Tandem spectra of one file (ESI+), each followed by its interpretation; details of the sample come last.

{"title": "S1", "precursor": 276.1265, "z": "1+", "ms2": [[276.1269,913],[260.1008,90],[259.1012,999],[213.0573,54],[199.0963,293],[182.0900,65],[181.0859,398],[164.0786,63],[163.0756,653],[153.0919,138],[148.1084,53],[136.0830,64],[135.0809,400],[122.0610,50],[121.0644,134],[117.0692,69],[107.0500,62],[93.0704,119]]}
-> The ion is C12H22NO4S+. (p = 0.99). RT = 3.7 min.
Peaks: 93.0704: C7H9+; 107.0500: C7H7O+; 117.0692: C9H9+; 121.0644: C8H9O+; 135.0809: C9H11O+; 153.0919: C9H13O2+; 163.0756: C10H11O2+; 181.0859: C10H13O3+; 199.0963: C10H15O4+; 213.0573: C10H13O3S+; 259.1012: C12H19O4S+; 276.1269: precursor

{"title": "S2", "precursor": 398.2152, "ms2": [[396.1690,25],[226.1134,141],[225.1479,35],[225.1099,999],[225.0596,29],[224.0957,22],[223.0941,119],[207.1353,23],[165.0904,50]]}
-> No confident match or formula. RT = 3.8 min

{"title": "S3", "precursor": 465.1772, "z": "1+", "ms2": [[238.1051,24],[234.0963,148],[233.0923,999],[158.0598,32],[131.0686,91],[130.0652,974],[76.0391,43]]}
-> The ion is C24H25N4O6+. (p = 1.00). RT = 3.7 min.
Peaks: 76.0391: C2H6NO2+; 130.0652: C9H8N+; 233.0923: C12H13N2O3+

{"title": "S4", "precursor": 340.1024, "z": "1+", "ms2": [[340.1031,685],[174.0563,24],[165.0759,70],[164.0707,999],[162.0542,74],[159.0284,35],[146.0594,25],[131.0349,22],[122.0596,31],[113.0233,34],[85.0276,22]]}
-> Ion C15H18NO8+, likely [M+H]+ of C15H17NO8; structure open. Likely class: Organooxygen compounds. (p = 0.97). RT = 3.6 min.
Peaks: 162.0542: C9H8NO2+; 164.0707: C9H10NO2+; 340.1031: precursor
Ranked candidates for C15H17NO8 [M+H]+: O=C1CCc2cc(OC3OC(C(=O)O)C(O)C(O)C3O)ccc2N1 29%; C=CC(=O)Nc1ccc(OC2OC(C(=O)O)C(O)C(O)C2O)cc1 4%; 5-Hydroxy-6-methoxyindole glucuronide, COc1cc2[nH]ccc2cc1OC1OC(C(=O)O)C(O)C(O)C1O 4%; not listed 63%

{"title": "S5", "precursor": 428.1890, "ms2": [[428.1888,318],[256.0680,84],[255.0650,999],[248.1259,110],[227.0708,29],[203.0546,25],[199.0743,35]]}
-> Unknown. RT = 3.9 min

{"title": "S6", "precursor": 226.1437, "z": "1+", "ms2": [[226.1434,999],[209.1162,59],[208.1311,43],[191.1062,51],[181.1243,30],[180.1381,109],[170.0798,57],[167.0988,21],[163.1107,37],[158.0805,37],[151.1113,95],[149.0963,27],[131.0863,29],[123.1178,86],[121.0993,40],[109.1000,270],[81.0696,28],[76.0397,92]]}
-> The ion is C12H20NO3+. Likely class: Carboxylic acids and derivatives. (p = 1.00). RT = 3.9 min.
Peaks: 76.0397: C2H6NO2+; 81.0696: C6H9+; 109.1000: C8H13+; 123.1178: C9H15+; 131.0863: C10H11+; 149.0963: C10H13O+; 151.1113: C10H15O+; 158.0805: C7H12NO3+; 163.1107: C11H15O+; 170.0798: C8H12NO3+; 180.1381: C11H18NO+; 191.1062: C12H15O2+; 209.1162: C12H17O3+; 226.1434: precursor

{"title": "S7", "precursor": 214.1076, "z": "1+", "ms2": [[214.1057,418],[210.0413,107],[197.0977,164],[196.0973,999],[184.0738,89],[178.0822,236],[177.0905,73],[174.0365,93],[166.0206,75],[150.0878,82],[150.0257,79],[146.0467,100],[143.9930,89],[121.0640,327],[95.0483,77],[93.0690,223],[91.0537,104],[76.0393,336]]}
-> The ion is C10H16NO4+. (p = 0.94). RT = 3.4 min.
Peaks: 76.0393: C2H6NO2+; 91.0537: C7H7+; 93.0690: C7H9+; 95.0483: C6H7O+; 121.0640: C8H9O+; 196.0973: C10H14NO3+; 214.1057: precursor

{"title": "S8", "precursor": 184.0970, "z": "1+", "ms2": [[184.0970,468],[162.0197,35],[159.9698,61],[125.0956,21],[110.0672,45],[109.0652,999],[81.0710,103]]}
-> The ion is C9H14NO3+. Likely class: Carboxylic acids and derivatives. (p = 0.99). RT = 3.6 min.
Peaks: 81.0710: C6H9+; 109.0652: C7H9O+; 184.0970: precursor

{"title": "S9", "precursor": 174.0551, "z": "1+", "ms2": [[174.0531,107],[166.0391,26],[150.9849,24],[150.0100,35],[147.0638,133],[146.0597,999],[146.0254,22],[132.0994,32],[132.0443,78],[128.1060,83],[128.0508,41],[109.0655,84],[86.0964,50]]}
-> The ion is C10H8NO2+. Another ion of the same compound would help confirm this. (p = 0.91). RT = 3.6 min.
Peaks: 128.0508: C9H6N+; 132.0443: C8H6NO+; 146.0597: C9H8NO+; 174.0531: precursor

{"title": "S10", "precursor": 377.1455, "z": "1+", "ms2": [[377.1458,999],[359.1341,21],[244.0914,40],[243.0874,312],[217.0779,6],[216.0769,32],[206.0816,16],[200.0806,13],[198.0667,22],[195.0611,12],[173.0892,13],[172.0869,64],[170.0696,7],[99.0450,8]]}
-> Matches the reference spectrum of Riboflavin. Formula C17H20N4O6, ion [M+H]+, structure Cc1cc2nc3c(=O)[nH]c(=O)nc-3n(CC(O)C(O)C(O)CO)c2cc1C. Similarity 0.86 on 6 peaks. RT = 3.6 min.
Peaks: 99.0450: C5H7O2+; 172.0869: C10H10N3+; 198.0667: C11H8N3O+; 200.0806: C11H10N3O+; 359.1341: C17H19N4O5+; 377.1458: precursor

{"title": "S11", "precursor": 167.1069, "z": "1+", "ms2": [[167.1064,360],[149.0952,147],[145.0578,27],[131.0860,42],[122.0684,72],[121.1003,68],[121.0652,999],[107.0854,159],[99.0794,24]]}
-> The ion is C10H15O2+. (p = 1.00). RT = 3.8 min.
Peaks: 107.0854: C8H11+; 121.0652: C8H9O+; 121.1003: C9H13+; 131.0860: C10H11+; 149.0952: C10H13O+; 167.1064: precursor

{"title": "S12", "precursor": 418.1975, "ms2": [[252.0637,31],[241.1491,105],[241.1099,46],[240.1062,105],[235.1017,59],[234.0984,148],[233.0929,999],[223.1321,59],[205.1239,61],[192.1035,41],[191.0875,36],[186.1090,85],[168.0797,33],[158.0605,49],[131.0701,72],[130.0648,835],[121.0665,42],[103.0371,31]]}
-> No confident match or formula. RT = 3.7 min

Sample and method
Species: Mus musculus
Instrument: Bruker impact HD (Q-TOF)
Preparation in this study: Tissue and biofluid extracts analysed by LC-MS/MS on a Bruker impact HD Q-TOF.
Treatment: poly(I:C) (maternal immune stimulation)
Time: embryonic day 17.5
Material: urine
Dataset: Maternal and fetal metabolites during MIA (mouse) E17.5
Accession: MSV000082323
